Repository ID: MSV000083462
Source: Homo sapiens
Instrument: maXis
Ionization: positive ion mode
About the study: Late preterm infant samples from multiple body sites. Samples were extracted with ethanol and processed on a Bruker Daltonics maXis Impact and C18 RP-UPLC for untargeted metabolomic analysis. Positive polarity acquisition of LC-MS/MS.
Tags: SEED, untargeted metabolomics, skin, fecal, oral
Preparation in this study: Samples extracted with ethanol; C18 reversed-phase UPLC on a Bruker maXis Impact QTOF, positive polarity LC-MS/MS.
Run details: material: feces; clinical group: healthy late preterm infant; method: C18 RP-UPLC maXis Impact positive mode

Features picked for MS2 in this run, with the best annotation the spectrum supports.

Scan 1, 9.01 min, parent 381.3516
strong (>30%): 133.101 [C10H13+] 145.101 [C11H13+] 147.117 [C11H15+] 159.117 [C12H15+] 381.352 [precursor]
medium (5-30%): 91.055 [C7H7+] 93.070 [C7H9+] 95.085 [C7H11+] 105.070 [C8H9+] 109.102 [C8H13+] 117.069 [C9H9+] 131.085 [C10H11+] 135.117 [C10H15+] 157.102 [C12H13+] 160.121 161.132 [C12H17+] 173.135 [C13H17+] 213.164 [C16H21+]
Identity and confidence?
Ion formula C28H45+; adduct and structure open. (p = 0.97)

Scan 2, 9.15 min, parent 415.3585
strong (>30%): 415.358 [precursor]
medium (5-30%): 95.086 [C7H11+] 107.085 [C8H11+] 157.101 [C12H13+] 159.117 [C12H15+] 175.111 [C12H15O+] 379.338 [C28H43+ (2 H2O lost)] 397.346 [C28H45O+ (H2O lost)] 398.349
weak (<5%): 81.071 [C6H9+] 97.100 [C7H13+] 123.116 [C9H15+] 133.100 [C10H13+] 149.095 [C10H13O+] 149.136 173.129 299.271 [C22H35+] 413.323
Which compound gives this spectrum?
Ion formula C28H47O2+; adduct and structure open. (p = 0.97)

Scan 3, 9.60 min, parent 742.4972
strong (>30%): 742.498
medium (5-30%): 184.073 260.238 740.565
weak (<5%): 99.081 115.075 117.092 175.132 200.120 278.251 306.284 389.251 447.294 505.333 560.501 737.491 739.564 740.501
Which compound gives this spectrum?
Unassigned.

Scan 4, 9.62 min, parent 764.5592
strong (>30%): 87.045 [C4H7O2+] 99.081 [C6H11O+] 108.087 115.076 [C6H11O2+] 117.091 [C6H13O2+] 137.108 157.122 [C9H17O2+] 175.132 [C9H19O3+] 184.074 233.175 [C12H25O4+]
medium (5-30%): 118.095 166.128 176.137 195.149 251.187 291.219 309.227 367.267
Identity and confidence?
Lipid: PC O-36:6 (C44H78NO7P, [M+H]+).

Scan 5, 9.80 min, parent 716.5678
strong (>30%): 264.268 [C18H34N+]
medium (5-30%): 252.269 [C17H34N+] 265.272 282.279 [C18H36NO+] 506.494 [C33H64NO2+] 518.493 [C34H64NO2+] 519.496 536.506 [C34H66NO3+] 537.508 698.560 [C40H76NO8+ (H2O lost)]
weak (<5%): 253.272 254.249 266.277 272.259 [C16H34NO2+] 283.282 507.501 520.508 [C34H66NO2+] 699.565
What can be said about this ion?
Ion C40H78NO9+, likely [M+H]+ of C40H77NO9; structure open. (p = 1.00)

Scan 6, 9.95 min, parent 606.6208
strong (>30%): 266.284 [C18H36N+]
medium (5-30%): 267.286 284.295 [C18H38NO+] 340.357 [C22H46NO+] 341.366 365.135 588.608 [C40H78NO+ (H2O lost)] 589.614 603.534 606.618 [precursor]
weak (<5%): 121.103 123.115 [C9H15+] 285.293 604.543
What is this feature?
Ion C40H80NO2+, likely [M+H]+ of C40H79NO2; structure open. (p = 0.88).
Candidates for C40H79NO2 [M+H]+, with the chance of each: N-[(E,2S,3R)-3-hydroxyoctadec-4-en-2-yl]docosanamide, CCCCCCCCCCCCCC=CC(O)C(C)NC(=O)CCCCCCCCCCCCCCCCCCCCC (0.30); not listed (0.70)

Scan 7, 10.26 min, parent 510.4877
strong (>30%): 236.237 [C16H30N+] 264.269 [C18H34N+]
medium (5-30%): 224.237 [C15H30N+] 237.240 252.268 [C17H34N+] 254.248 [C16H32NO+] 265.272 282.278 [C18H36NO+]
weak (<5%): 121.100 253.273 255.249 256.266 266.274 283.281 492.478 493.480
What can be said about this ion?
Level 3: Cer 32:1;O2 | C32H63NO3 | [M+H]+.

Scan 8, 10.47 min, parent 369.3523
strong (>30%): 109.101 [C8H13+] 133.102 [C10H13+] 135.116 [C10H15+] 147.117 [C11H15+] 161.133 [C12H17+] 369.352 [precursor]
medium (5-30%): 81.071 [C6H9+] 93.071 [C7H9+] 95.086 [C7H11+] 105.070 [C8H9+] 107.085 [C8H11+] 119.086 [C9H11+] 121.101 [C9H13+] 123.116 [C9H15+] 148.120 149.133 [C11H17+] 175.149 [C13H19+] 215.179 [C16H23+]
What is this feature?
Ion formula C27H45+; adduct and structure open. (p = 1.00)

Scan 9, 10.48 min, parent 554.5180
strong (>30%): 264.269 [C18H34N+]
medium (5-30%): 252.270 [C17H34N+] 265.272 282.278 [C18H36NO+] 506.495 [C33H64NO2+ (CH4O2 lost)] 518.489 [C34H64NO2+ (2 H2O lost)]
weak (<5%): 253.274 266.279 283.283 300.292 519.489 538.517
Which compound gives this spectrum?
Ion C34H68NO4+, likely [M+H]+ of C34H67NO4; structure open. (p = 1.00)

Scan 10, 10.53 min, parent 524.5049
strong (>30%): 250.253 [C17H32N+]
medium (5-30%): 238.254 [C16H32N+] 251.257 264.268 [C18H34N+] 268.262 [C17H34NO+]
weak (<5%): 250.195 252.266 265.270 269.267 282.281 506.496 [C33H64NO2+ (H2O lost)]
Which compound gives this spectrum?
Ion C33H66NO3+, likely [M+H]+ of C33H65NO3; structure open. (p = 1.00)

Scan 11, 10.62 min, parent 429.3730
strong (>30%): 165.091 [C10H13O2+]
medium (5-30%): 149.097 [C10H13O+] 163.112 [C11H15O+] 164.083 166.094 175.111 [C12H15O+] 177.091 [C11H13O2+] 191.106 [C12H15O2+] 205.122 [C13H17O2+] 219.138 [C14H19O2+] 233.151 429.372 [precursor]
weak (<5%): 109.101 135.082 136.089 137.095 189.128 201.125
Annotation?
Ion formula C29H49O2+; adduct and structure open. Likely class: Prenol lipids. (p = 0.99).
Candidates, with the chance of each: Cc1c(C)c2c(c(C)c1O)C=CC(C)(CCCC(C)CCCC(C)CCCC(C)C)O2 as [M+H]+ (0.12); Tocopherylquinone, CC1=C(C)C(=O)C(CCC(C)(O)CCCC(C)CCCC(C)CCCC(C)C)=C(C)C1=O as [M+H-H2O]+ (0.09); Cc1c(C)c2c(c(C)c1O)CCC(C)(CCCC(C)CCCC(C)CCCC(C)(C)O)O2 as [M+H-H2O]+ (0.04); 13-hydroxy-alpha-tocopherol, Cc1c(C)c2c(c(C)c1O)CCC(C)(CCCC(C)CCCC(C)CCCC(C)CO)O2 as [M+H-H2O]+ (0.03); not listed (0.72)

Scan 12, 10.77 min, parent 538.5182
strong (>30%): 264.269 [C18H34N+]
medium (5-30%): 252.269 [C17H34N+] 265.271 282.278 [C18H36NO+]
weak (<5%): 135.117 247.242 253.272 256.263 283.284 336.801 381.802 426.795 489.808 520.508 [C34H66NO2+ (H2O lost)]
What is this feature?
[M+H]+ of Cer 18:1;O2/16:0, C34H67NO3 (rule-based lipid annotation). Double-bond positions are not determined.

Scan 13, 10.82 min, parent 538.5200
strong (>30%): 264.268 [C18H34N+]
medium (5-30%): 252.269 [C17H34N+] 265.272 282.279 [C18H36NO+]
weak (<5%): 253.272 283.283 520.509
Which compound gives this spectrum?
[M+H]+ of Cer 18:1;O2/16:0, C34H67NO3 (rule-based lipid annotation).

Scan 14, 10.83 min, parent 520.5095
strong (>30%): 264.269 [C18H34N+]
medium (5-30%): 252.269 [C17H34N+] 265.272 282.279 [C18H36NO+]
weak (<5%): 236.238 253.270 256.263 283.283 520.511 [precursor]
What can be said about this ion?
ceramide; Cer 18:1;O2/16:0; C34H67NO3; [M+H-H2O]+.

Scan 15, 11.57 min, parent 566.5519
strong (>30%): 236.238 [C16H30N+] 264.269 [C18H34N+]
medium (5-30%): 224.237 [C15H30N+] 237.241 252.272 [C17H34N+] 265.272 282.280 [C18H36NO+]
weak (<5%): 254.248 [C16H32NO+] 548.545 [C36H70NO2+ (H2O lost)]
Identity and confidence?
[M+H]+ of Cer 36:1;O2, C36H71NO3 (rule-based lipid annotation).

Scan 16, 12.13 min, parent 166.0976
strong (>30%): 124.087 [C6H10N3+ (C2H2O lost)]
medium (5-30%): 83.061 [C4H7N2+ (C4H5NO lost)] 123.093 [C7H11N2+ (HNCO lost)] 125.088
weak (<5%): 107.061 [C6H7N2+ (C2H5NO lost)] 122.065 122.085 124.054 126.078 135.091 136.099 147.091 148.087 149.071
What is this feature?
Ion C8H12N3O+, likely [M+H]+ of C8H11N3O; structure open. Likely class: Organonitrogen compounds. (p = 0.95).
Candidates for C8H11N3O [M+H]+, with the chance of each: N-(4,6-dimethylpyrimidin-2-yl)acetamide, CC(=O)Nc1nc(C)cc(C)n1 (0.05); N-(2,5-dimethylpyrimidin-4-yl)acetamide, CC(=O)Nc1nc(C)ncc1C (in silico) (0.05); not listed (0.90)
